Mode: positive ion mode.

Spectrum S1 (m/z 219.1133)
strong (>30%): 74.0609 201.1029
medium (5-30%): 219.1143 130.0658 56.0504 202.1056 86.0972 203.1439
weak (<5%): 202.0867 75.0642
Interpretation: Ion C12H15N2O2+, likely [M+H]+ of C12H14N2O2; structure open. Confidence 0.98. Retention 5.6 min.
Annotated peaks: m/z 219.1143 C12H15N2O2+ (precursor) | m/z 202.0867 C12H12NO2+ | m/z 201.1029 C12H13N2O+ | m/z 130.0658 C9H8N+ | m/z 74.0609 C3H8NO+ | m/z 56.0504 C3H6N+
Possible structures for C12H14N2O2 [M+H]+ (probability): 2-(2-hydroxyethylamino)-1-(1H-indol-3-yl)ethanone, O=C(CNCCO)c1c[nH]c2ccccc12, p=0.37 | none of these, p=0.63

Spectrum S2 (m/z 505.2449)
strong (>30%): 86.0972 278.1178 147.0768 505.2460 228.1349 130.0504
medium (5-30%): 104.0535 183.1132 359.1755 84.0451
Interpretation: Ion C20H37N6O7S+, likely [M+H]+ of C20H36N6O7S; structure open. Confidence 1.00. Retention 5.6 min.
Annotated peaks: m/z 505.2460 C20H37N6O7S+ (precursor) | m/z 359.1755 C15H27N4O4S+ | m/z 278.1178 C10H20N3O4S+ | m/z 228.1349 C10H18N3O3+ | m/z 183.1132 C9H15N2O2+ | m/z 147.0768 C5H11N2O3+ | m/z 130.0504 C5H8NO3+ | m/z 104.0535 C4H10NS+ | m/z 86.0972 C5H12N+ | m/z 84.0451 C4H6NO+
Possible structures for C20H36N6O7S [M+H]+ (probability): CSCCC(NC(=O)C(CC(N)=O)NC(=O)C(N)CC(C)C)C(=O)NC(CCC(N)=O)C(=O)O (in silico), p=0.16 | none of these, p=0.84

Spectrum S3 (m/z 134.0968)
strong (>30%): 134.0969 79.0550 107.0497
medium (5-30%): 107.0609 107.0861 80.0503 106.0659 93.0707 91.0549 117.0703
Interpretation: Ion formula C9H12N+; adduct and structure open. May be an in-source fragment. Confidence 0.99. Retention 5.7 min.
Annotated peaks: m/z 134.0969 C9H12N+ (precursor) | m/z 117.0703 C9H9+ | m/z 107.0861 C8H11+ | m/z 106.0659 C7H8N+ | m/z 93.0707 C7H9+ | m/z 91.0549 C7H7+ | m/z 80.0503 C5H6N+ | m/z 79.0550 C6H7+

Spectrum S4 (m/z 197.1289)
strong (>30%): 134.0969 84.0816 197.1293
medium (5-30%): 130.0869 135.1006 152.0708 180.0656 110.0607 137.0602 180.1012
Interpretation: Ion formula C10H17N2O2+; adduct and structure open. Confidence 0.94. Retention 5.7 min.
Annotated peaks: m/z 197.1293 C10H17N2O2+ (precursor) | m/z 152.0708 C8H10NO2+ | m/z 137.0602 C8H9O2+ | m/z 134.0969 C9H12N+ | m/z 130.0869 C6H12NO2+ | m/z 110.0607 C6H8NO+ | m/z 84.0816 C5H10N+

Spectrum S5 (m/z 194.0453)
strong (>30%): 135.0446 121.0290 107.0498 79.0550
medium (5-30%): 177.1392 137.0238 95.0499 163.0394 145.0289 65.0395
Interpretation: Ion formula C9H8NO4+; adduct and structure open. Confidence 0.95. Retention 5.7 min.
Annotated peaks: m/z 137.0238 C7H5O3+ | m/z 135.0446 C8H7O2+ | m/z 121.0290 C7H5O2+ | m/z 107.0498 C7H7O+ | m/z 95.0499 C6H7O+ | m/z 79.0550 C6H7+ | m/z 65.0395 C5H5+

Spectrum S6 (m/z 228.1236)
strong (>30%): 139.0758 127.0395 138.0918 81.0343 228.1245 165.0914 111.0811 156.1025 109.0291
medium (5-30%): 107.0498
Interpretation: Ion formula C11H18NO4+; adduct and structure open. Confidence 0.99. Retention 5.7 min.
Annotated peaks: m/z 228.1245 C11H18NO4+ (precursor) | m/z 165.0914 C10H13O2+ | m/z 156.1025 C8H14NO2+ | m/z 139.0758 C8H11O2+ | m/z 138.0918 C8H12NO+ | m/z 127.0395 C6H7O3+ | m/z 111.0811 C7H11O+ | m/z 109.0291 C6H5O2+ | m/z 107.0498 C7H7O+ | m/z 81.0343 C5H5O+

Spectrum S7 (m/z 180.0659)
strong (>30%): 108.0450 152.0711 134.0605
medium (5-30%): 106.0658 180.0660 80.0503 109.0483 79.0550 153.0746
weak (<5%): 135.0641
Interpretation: Ion formula C9H10NO3+; adduct and structure open. Confidence 1.00. Retention 5.7 min.
Annotated peaks: m/z 180.0660 C9H10NO3+ (precursor) | m/z 152.0711 C8H10NO2+ | m/z 134.0605 C8H8NO+ | m/z 108.0450 C6H6NO+ | m/z 106.0658 C7H8N+ | m/z 80.0503 C5H6N+ | m/z 79.0550 C6H7+
Possible structures (probability): 2-[2-formyl-5-(hydroxymethyl)pyrrol-1-yl]propanoic acid, CC(C(=O)O)n1c(C=O)ccc1CO as [M+H-H2O]+ (in silico), p=0.17 | CC1C(=O)OCc2ccc(C=O)n21 as [M+H]+, p=0.04 | none of these, p=0.79

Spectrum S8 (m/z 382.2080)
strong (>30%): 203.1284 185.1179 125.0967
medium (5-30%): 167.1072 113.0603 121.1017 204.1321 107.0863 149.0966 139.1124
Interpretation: Ion C16H32NO9+, likely [M+NH4]+ of C16H28O9; structure open. Confidence 0.99. Retention 5.7 min.
Annotated peaks: m/z 203.1284 C10H19O4+ | m/z 185.1179 C10H17O3+ | m/z 167.1072 C10H15O2+ | m/z 149.0966 C10H13O+ | m/z 139.1124 C9H15O+ | m/z 125.0967 C8H13O+ | m/z 121.1017 C9H13+ | m/z 113.0603 C6H9O2+ | m/z 107.0863 C8H11+

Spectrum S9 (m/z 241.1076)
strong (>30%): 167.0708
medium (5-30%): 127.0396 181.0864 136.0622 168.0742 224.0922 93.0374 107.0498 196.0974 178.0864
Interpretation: Ion C12H17O5+, likely [M+H]+ of C12H16O5; structure open. Confidence 0.95. Retention 5.7 min.
Annotated peaks: m/z 181.0864 C10H13O3+ | m/z 167.0708 C9H11O3+ | m/z 127.0396 C6H7O3+ | m/z 107.0498 C7H7O+

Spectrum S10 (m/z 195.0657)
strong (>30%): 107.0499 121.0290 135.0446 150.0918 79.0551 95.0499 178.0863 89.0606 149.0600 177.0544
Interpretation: Ion C10H11O4+, likely [M+H]+ of C10H10O4; structure open. Confidence 0.93. Retention 5.7 min.
Annotated peaks: m/z 149.0600 C9H9O2+ | m/z 135.0446 C8H7O2+ | m/z 121.0290 C7H5O2+ | m/z 107.0499 C7H7O+ | m/z 95.0499 C6H7O+ | m/z 79.0551 C6H7+

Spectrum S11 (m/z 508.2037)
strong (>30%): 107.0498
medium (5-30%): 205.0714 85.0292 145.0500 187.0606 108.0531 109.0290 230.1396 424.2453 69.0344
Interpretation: Ion C21H34NO13+, likely [M+NH4]+ of C21H30O13; structure open. Confidence 1.00. Retention 5.7 min.
Annotated peaks: m/z 230.1396 C11H20NO4+ | m/z 205.0714 C8H13O6+ | m/z 187.0606 C8H11O5+ | m/z 145.0500 C6H9O4+ | m/z 109.0290 C6H5O2+ | m/z 107.0498 C7H7O+ | m/z 85.0292 C4H5O2+ | m/z 69.0344 C4H5O+

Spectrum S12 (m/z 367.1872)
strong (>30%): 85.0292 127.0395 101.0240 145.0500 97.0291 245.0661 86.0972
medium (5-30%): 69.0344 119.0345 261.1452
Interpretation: Ion C18H27N2O6+, likely [M+H]+ of C18H26N2O6; structure open. Confidence 0.92. Retention 5.7 min.
Annotated peaks: m/z 261.1452 C11H21N2O5+ | m/z 145.0500 C6H9O4+ | m/z 127.0395 C6H7O3+ | m/z 119.0345 C4H7O4+ | m/z 101.0240 C4H5O3+ | m/z 97.0291 C5H5O2+ | m/z 86.0972 C5H12N+ | m/z 85.0292 C4H5O2+ | m/z 69.0344 C4H5O+

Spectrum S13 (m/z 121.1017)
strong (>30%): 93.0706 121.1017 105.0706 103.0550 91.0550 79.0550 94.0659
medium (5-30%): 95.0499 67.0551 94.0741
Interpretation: Ion formula C9H13+; adduct and structure open. Confidence 0.96. Retention 5.7 min.
Annotated peaks: m/z 121.1017 C9H13+ (precursor) | m/z 105.0706 C8H9+ | m/z 93.0706 C7H9+ | m/z 91.0550 C7H7+ | m/z 79.0550 C6H7+ | m/z 67.0551 C5H7+

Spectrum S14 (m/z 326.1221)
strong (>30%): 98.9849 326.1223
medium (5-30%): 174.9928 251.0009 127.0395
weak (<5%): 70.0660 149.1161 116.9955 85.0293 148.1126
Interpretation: Unassigned. Retention 5.7 min.

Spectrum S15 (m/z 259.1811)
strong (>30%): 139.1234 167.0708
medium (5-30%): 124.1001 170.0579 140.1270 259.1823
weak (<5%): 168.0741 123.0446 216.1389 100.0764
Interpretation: No annotation. Retention 5.7 min.

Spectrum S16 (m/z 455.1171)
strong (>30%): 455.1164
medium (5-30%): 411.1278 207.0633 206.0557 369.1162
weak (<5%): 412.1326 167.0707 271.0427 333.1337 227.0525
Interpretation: Ion C18H24NaO12+, likely [M+Na]+ of C18H24O12; structure open. Confidence 0.97. Retention 5.7 min.
Annotated peaks: m/z 455.1164 C18H24NaO12+ (precursor) | m/z 411.1278 C17H24NaO10+ | m/z 207.0633 C9H12NaO4+ | m/z 206.0557 C9H11NaO4+• | m/z 167.0707 C9H11O3+
Possible structures for C18H24O12 [M+Na]+ (probability): COc1cc(CO)cc(OC)c1OC1OC(COC(=O)CC(=O)O)C(O)C(O)C1O (in silico), p=0.19 | none of these, p=0.81

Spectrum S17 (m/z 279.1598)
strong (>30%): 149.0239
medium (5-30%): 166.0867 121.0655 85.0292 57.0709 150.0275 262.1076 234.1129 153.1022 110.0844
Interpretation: Ion formula C16H23O4+; adduct and structure open. Likely class: Benzene and substituted derivatives. Confidence 1.00. Retention 5.8 min.
Annotated peaks: m/z 149.0239 C8H5O3+ | m/z 121.0655 C8H9O+ | m/z 85.0292 C4H5O2+ | m/z 57.0709 C4H9+
Possible structures for C16H22O4 [M+H]+ (probability): Octyl hydrogen phthalate, CCCCCCCCOC(=O)c1ccccc1C(=O)O, p=0.21 | Diisobutyl phthalate, CC(C)COC(=O)c1ccccc1C(=O)OCC(C)C, p=0.09 | Dibutyl phthalate, CCCCOC(=O)c1ccccc1C(=O)OCCCC, p=0.07 | Butyl isobutyl phthalate, CCCCOC(=O)c1ccccc1C(=O)OCC(C)C, p=0.05 | none of these, p=0.58

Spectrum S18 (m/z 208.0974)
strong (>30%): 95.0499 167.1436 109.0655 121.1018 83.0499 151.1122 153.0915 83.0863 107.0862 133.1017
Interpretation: Ion formula C11H14NO3+; adduct and structure open. Confidence 1.00. Retention 5.8 min.
Annotated peaks: m/z 153.0915 C9H13O2+ | m/z 133.1017 C10H13+ | m/z 121.1018 C9H13+ | m/z 109.0655 C7H9O+ | m/z 107.0862 C8H11+ | m/z 95.0499 C6H7O+ | m/z 83.0863 C6H11+ | m/z 83.0499 C5H7O+

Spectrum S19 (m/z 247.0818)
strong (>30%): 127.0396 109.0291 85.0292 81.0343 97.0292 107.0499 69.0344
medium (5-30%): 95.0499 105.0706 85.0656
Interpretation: Ion formula C10H15O7+; adduct and structure open. Confidence 0.99. Retention 5.8 min.
Annotated peaks: m/z 127.0396 C6H7O3+ | m/z 109.0291 C6H5O2+ | m/z 107.0499 C7H7O+ | m/z 105.0706 C8H9+ | m/z 97.0292 C5H5O2+ | m/z 95.0499 C6H7O+ | m/z 85.0656 C5H9O+ | m/z 85.0292 C4H5O2+ | m/z 81.0343 C5H5O+ | m/z 69.0344 C4H5O+

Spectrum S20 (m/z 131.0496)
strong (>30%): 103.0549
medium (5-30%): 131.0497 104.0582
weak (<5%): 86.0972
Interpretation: Ion formula C9H7O+; adduct and structure open. Confidence 1.00. Retention 5.8 min.
Annotated peaks: m/z 131.0497 C9H7O+ (precursor) | m/z 103.0549 C8H7+
Possible structures for C9H8O2 [M+H-H2O]+ (probability): Cinnamic acid, O=C(O)C=Cc1ccccc1, p=0.30 | none of these, p=0.70

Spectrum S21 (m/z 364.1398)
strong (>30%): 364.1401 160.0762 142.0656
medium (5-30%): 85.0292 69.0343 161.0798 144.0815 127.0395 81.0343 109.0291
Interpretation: Ion formula C18H22NO7+; adduct and structure open. Confidence 0.97. Retention 5.8 min.
Annotated peaks: m/z 364.1401 C18H22NO7+ (precursor) | m/z 160.0762 C10H10NO+ | m/z 144.0815 C10H10N+ | m/z 142.0656 C10H8N+ | m/z 127.0395 C6H7O3+ | m/z 109.0291 C6H5O2+ | m/z 85.0292 C4H5O2+ | m/z 81.0343 C5H5O+ | m/z 69.0343 C4H5O+

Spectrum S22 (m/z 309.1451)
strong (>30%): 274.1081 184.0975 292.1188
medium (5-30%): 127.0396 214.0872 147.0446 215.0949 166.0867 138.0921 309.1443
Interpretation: Ion formula probably C15H21N2O5+. Confidence 0.87. Retention 5.8 min.
Annotated peaks: m/z 309.1443 C15H21N2O5+ (precursor) | m/z 292.1188 C15H18NO5+ | m/z 274.1081 C15H16NO4+ | m/z 215.0949 C13H13NO2+• | m/z 214.0872 C13H12NO2+ | m/z 184.0975 C9H14NO3+ | m/z 166.0867 C9H12NO2+ | m/z 147.0446 C9H7O2+ | m/z 138.0921 C8H12NO+ | m/z 127.0396 C6H7O3+

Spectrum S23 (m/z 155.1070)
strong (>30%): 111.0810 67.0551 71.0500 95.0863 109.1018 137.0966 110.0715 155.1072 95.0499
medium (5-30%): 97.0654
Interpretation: Ion formula C9H15O2+; adduct and structure open. Confidence 1.00. Retention 5.8 min.
Annotated peaks: m/z 155.1072 C9H15O2+ (precursor) | m/z 137.0966 C9H13O+ | m/z 111.0810 C7H11O+ | m/z 109.1018 C8H13+ | m/z 97.0654 C6H9O+ | m/z 95.0863 C7H11+ | m/z 95.0499 C6H7O+ | m/z 71.0500 C4H7O+ | m/z 67.0551 C5H7+

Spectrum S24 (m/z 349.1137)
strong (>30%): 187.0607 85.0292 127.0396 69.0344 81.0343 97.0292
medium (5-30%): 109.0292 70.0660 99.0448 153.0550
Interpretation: Ion C14H21O10+; neutral C14H20O10, RDBE 5; structure open. Retention 5.8 min.
Annotated peaks: m/z 187.0607 C8H11O5+ | m/z 153.0550 C8H9O3+ | m/z 127.0396 C6H7O3+ | m/z 109.0292 C6H5O2+ | m/z 99.0448 C5H7O2+ | m/z 97.0292 C5H5O2+ | m/z 85.0292 C4H5O2+ | m/z 81.0343 C5H5O+ | m/z 69.0344 C4H5O+

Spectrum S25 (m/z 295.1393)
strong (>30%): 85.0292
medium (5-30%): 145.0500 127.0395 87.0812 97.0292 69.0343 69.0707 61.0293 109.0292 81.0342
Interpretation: Ion C12H23O8+, likely [M+H]+ of C12H22O8; structure open. Confidence 0.98. Retention 5.8 min.
Annotated peaks: m/z 145.0500 C6H9O4+ | m/z 127.0395 C6H7O3+ | m/z 109.0292 C6H5O2+ | m/z 97.0292 C5H5O2+ | m/z 87.0812 C5H11O+ | m/z 85.0292 C4H5O2+ | m/z 81.0342 C5H5O+ | m/z 69.0707 C5H9+ | m/z 69.0343 C4H5O+ | m/z 61.0293 C2H5O2+

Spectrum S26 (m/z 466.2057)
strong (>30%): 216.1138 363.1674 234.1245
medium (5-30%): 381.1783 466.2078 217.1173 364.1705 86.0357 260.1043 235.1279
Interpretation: No confident match or formula. Retention 5.8 min.

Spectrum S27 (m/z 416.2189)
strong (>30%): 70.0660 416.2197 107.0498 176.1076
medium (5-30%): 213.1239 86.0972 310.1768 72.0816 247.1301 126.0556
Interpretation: Ion C22H30N3O5+, likely [M+H]+ of C22H29N3O5; structure open. Likely class: Carboxylic acids and derivatives. Confidence 0.94. Retention 5.8 min.
Annotated peaks: m/z 416.2197 C22H30N3O5+ (precursor) | m/z 310.1768 C15H24N3O4+ | m/z 247.1301 C10H19N2O5+ | m/z 213.1239 C10H17N2O3+ | m/z 176.1076 C11H14NO+ | m/z 126.0556 C6H8NO2+ | m/z 107.0498 C7H7O+ | m/z 86.0972 C5H12N+ | m/z 72.0816 C4H10N+ | m/z 70.0660 C4H8N+

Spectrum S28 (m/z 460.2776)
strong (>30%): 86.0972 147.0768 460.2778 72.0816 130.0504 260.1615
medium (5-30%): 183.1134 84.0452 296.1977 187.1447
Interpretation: Ion C20H38N5O7+, likely [M+H]+ of C20H37N5O7; structure open. Confidence 0.95. Retention 5.8 min.
Annotated peaks: m/z 460.2778 C20H38N5O7+ (precursor) | m/z 296.1977 C15H26N3O3+ | m/z 260.1615 C11H22N3O4+ | m/z 187.1447 C9H19N2O2+ | m/z 183.1134 C9H15N2O2+ | m/z 147.0768 C5H11N2O3+ | m/z 130.0504 C5H8NO3+ | m/z 86.0972 C5H12N+ | m/z 84.0452 C4H6NO+ | m/z 72.0816 C4H10N+

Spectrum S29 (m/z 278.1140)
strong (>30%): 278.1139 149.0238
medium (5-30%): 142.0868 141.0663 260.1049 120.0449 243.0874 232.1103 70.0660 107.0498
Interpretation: Ion formula C13H16N3O4+; adduct and structure open. Confidence 0.99. Retention 5.8 min.
Annotated peaks: m/z 278.1139 C13H16N3O4+ (precursor) | m/z 260.1049 C13H14N3O3+ | m/z 149.0238 C8H5O3+ | m/z 142.0868 C7H12NO2+ | m/z 141.0663 C6H9N2O2+ | m/z 120.0449 C7H6NO+ | m/z 107.0498 C7H7O+ | m/z 70.0660 C4H8N+

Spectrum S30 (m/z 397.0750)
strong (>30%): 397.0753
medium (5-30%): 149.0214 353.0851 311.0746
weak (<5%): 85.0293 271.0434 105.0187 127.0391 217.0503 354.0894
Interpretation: Ion C15H18NaO11+, likely [M+Na]+ of C15H18O11; structure open. Confidence 0.99. Retention 5.9 min.
Annotated peaks: m/z 397.0753 C15H18NaO11+ (precursor) | m/z 353.0851 C14H18NaO9+ | m/z 311.0746 C12H16NaO8+ | m/z 271.0434 C9H12NaO8+ | m/z 217.0503 C12H9O4+ | m/z 149.0214 C6H6NaO3+ | m/z 127.0391 C6H7O3+ | m/z 105.0187 C3H5O4+ | m/z 85.0293 C4H5O2+
Possible structures for C15H18O11 [M+Na]+ (probability): Cc1occc(=O)c1OC1OC(COC(=O)CC(=O)O)C(O)C(O)C1O (in silico), p=0.10 | none of these, p=0.90

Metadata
Organism or sample type: Cyrtopodium glutiniferum
MS platform: Q Exactive Plus
Preparation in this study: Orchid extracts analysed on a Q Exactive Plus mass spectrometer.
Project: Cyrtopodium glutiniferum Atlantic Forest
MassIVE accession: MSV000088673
